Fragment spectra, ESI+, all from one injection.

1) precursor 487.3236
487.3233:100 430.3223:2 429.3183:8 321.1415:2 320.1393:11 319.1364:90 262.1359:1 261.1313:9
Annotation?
Likely formula C24H48O8 ([M+Na]+, ion C24H48NaO8+). Retention time: 387 s.
Peaks: 261.1313 C10H22NaO6+; 319.1364 C12H24NaO8+; 429.3183 C22H46NaO6+; 487.3233 precursor
Structure candidates for C24H48O8 [M+Na]+, most likely first: 3,6,9,12,15,18-Hexaoxatriacontanoic acid, CCCCCCCCCCCCOCCOCCOCCOCCOCCOCC(=O)O 0.12; CCCCCCCCCCCCOC(=O)COCCOCCOCCOCCOCCO (in silico) 0.05; not listed 0.83

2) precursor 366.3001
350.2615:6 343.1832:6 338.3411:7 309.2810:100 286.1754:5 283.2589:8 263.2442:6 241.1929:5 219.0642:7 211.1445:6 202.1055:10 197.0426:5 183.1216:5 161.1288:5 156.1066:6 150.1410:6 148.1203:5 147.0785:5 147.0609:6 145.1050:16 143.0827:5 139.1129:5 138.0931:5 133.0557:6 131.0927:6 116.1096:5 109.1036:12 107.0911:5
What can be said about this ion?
The ion is C22H40NO3+. Retention time: 404 s.
Peaks: 139.1129 C9H15O+; 309.2810 C20H37O2+

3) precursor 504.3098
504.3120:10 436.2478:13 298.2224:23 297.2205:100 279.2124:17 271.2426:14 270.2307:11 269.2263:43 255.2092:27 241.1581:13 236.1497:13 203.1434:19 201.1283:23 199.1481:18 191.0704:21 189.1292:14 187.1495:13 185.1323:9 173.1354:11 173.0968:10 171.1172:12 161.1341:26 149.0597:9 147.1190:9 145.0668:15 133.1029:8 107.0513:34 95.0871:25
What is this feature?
Likely formula C32H41NO4 ([M+H]+, ion C32H42NO4+). Retention time: 416 s.
Peaks: 149.0597 C9H9O2+; 161.1341 C12H17+; 171.1172 C13H15+; 173.0968 C12H13O+; 185.1323 C14H17+; 187.1495 C14H19+; 189.1292 C13H17O+; 191.0704 C11H11O3+; 199.1481 C15H19+; 201.1283 C14H17O+; 203.1434 C14H19O+; 241.1581 C17H21O+; 269.2263 C20H29+; 271.2426 C20H31+; 279.2124 C21H27+; 297.2205 C21H29O+; 436.2478 C27H34NO4+; 504.3120 precursor
Structure candidates for C32H41NO4 [M+H]+, most likely first: C=CC1(C)C=C(C)C2C3C(Oc4ccc(cc4)CC4(O)CC(C(=O)N4)C(=O)C31)C1C(C)CC(C)CC21C 0.25; Phomopsichalasin, CC1=CC2(C)C3C(C)=CC4(C)CC(C)CCC4C3C(=O)C23C(O)=NC(O)(Cc2ccc(O)cc2)C3C1C 0.04; not listed 0.71

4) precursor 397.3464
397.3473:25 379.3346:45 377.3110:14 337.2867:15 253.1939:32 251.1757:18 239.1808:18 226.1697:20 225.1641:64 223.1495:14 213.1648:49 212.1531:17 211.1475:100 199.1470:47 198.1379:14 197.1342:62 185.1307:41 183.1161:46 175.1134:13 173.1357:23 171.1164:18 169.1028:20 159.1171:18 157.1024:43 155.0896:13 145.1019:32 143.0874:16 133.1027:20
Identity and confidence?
The ion is C28H45O+. Retention time: 442 s.
Peaks: 133.1027 C10H13+; 145.1019 C11H13+; 157.1024 C12H13+; 159.1171 C12H15+; 169.1028 C13H13+; 171.1164 C13H15+; 175.1134 C12H15O+; 197.1342 C15H17+; 211.1475 C16H19+; 213.1648 C16H21+; 225.1641 C17H21+; 239.1808 C18H23+; 397.3473 precursor

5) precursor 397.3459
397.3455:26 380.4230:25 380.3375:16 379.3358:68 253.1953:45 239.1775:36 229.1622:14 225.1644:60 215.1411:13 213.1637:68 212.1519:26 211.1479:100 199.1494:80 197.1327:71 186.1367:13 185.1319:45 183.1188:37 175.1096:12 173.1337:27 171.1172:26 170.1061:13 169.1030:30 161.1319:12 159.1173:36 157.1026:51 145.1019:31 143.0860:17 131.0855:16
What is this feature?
The ion is C28H45O+. Class: Steroids and steroid derivatives. Retention time: 498 s.
Peaks: 131.0855 C10H11+; 143.0860 C11H11+; 145.1019 C11H13+; 157.1026 C12H13+; 159.1173 C12H15+; 169.1030 C13H13+; 171.1172 C13H15+; 173.1337 C13H17+; 185.1319 C14H17+; 197.1327 C15H17+; 199.1494 C15H19+; 211.1479 C16H19+; 213.1637 C16H21+; 225.1644 C17H21+; 253.1953 C19H25+; 379.3358 C28H43+; 397.3455 precursor

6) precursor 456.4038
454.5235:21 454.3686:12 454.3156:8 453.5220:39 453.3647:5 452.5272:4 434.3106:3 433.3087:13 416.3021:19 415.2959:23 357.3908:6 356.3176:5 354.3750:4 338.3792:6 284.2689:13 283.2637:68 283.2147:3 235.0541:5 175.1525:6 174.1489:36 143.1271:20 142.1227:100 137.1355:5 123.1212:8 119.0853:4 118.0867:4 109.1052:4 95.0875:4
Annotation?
The ion is C27H54NO4+. Retention time: 523 s.
Peaks: 119.0853 C9H11+; 142.1227 C8H16NO+; 174.1489 C9H20NO2+; 283.2637 C18H35O2+; 338.3792 C23H48N+; 354.3750 C23H48NO+; 356.3176 C21H42NO3+

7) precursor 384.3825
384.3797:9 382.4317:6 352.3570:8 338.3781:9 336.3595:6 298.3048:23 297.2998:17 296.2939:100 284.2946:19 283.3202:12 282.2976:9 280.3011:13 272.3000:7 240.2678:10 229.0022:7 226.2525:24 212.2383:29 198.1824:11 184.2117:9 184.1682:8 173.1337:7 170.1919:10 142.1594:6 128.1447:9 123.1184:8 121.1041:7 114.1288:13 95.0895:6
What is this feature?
The ion is C24H50NO2+. Retention time: 542 s.
Peaks: 114.1288 C7H16N+; 128.1447 C8H18N+; 142.1594 C9H20N+; 170.1919 C11H24N+; 212.2383 C14H30N+; 226.2525 C15H32N+; 240.2678 C16H34N+; 280.3011 C19H38N+; 284.2946 C18H38NO+; 296.2939 C19H38NO+; 338.3781 C23H48N+; 352.3570 C23H46NO+

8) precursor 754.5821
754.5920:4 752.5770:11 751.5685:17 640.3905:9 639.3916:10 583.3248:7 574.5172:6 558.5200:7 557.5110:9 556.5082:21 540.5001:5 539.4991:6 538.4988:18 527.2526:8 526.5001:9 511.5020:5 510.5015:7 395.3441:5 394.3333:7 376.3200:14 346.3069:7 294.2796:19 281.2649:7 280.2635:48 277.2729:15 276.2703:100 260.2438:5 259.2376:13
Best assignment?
Likely formula C43H79NO9 ([M+H]+, ion C43H80NO9+). Retention time: 546 s.
Peaks: 276.2703 C19H34N+; 280.2635 C18H34NO+; 294.2796 C19H36NO+; 394.3333 C24H44NO3+; 526.5001 C36H64NO+; 540.5001 C33H66NO4+; 754.5920 precursor

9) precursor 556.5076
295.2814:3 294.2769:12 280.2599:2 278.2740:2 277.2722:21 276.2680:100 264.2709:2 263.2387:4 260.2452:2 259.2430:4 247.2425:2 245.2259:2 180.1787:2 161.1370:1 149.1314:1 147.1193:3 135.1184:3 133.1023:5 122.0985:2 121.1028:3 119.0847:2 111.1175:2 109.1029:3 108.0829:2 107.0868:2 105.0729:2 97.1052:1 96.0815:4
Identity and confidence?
[M+H-H2O]+ of Cer 37:4;O2, C37H67NO3. Retention time: 561 s.
Peaks: 133.1023 C10H13+; 259.2430 C19H31+; 276.2680 C19H34N+

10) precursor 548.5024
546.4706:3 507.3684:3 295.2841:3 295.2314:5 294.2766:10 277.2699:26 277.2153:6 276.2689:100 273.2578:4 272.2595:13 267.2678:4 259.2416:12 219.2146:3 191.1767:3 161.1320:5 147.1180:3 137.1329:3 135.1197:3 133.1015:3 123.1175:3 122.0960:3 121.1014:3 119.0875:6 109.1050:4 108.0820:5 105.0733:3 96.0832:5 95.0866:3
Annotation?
The ion is C35H66NO3+. Class: Sphingolipids. Retention time: 562 s.
Peaks: 108.0820 C7H10N+; 161.1320 C12H17+; 259.2416 C19H31+; 272.2595 C16H34NO2+; 273.2578 C20H33+; 276.2689 C19H34N+; 277.2153 C18H29O2+

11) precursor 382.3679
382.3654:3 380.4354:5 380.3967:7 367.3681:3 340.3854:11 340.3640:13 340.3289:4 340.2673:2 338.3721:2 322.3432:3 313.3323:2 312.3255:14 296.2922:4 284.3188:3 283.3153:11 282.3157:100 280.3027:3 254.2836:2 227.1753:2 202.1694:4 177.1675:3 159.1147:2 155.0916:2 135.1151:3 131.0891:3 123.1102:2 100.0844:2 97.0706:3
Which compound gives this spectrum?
The ion is C24H48NO2+. Retention time: 572 s.
Peaks: 282.3157 C19H40N+; 312.3255 C20H42NO+; 382.3654 precursor

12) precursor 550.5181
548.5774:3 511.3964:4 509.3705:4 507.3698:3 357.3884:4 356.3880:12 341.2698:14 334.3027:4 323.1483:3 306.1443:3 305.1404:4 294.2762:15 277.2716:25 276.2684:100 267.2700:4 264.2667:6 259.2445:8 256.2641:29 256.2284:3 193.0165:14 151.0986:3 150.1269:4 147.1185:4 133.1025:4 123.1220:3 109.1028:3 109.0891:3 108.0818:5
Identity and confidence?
[M+H]+ of Cer 35:2;O2, C35H67NO3. Retention time: 584 s.
Peaks: 108.0818 C7H10N+; 256.2641 C16H34NO+; 259.2445 C19H31+; 276.2684 C19H34N+; 356.3880 C23H50NO+

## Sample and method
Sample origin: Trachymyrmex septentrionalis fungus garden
Instrument: maXis
Sample metadata: material: ant trash material; method: C18 reversed phase, ESI positive, maXis Q-TOF; extract: dichloromethane:methanol 2:1
Study: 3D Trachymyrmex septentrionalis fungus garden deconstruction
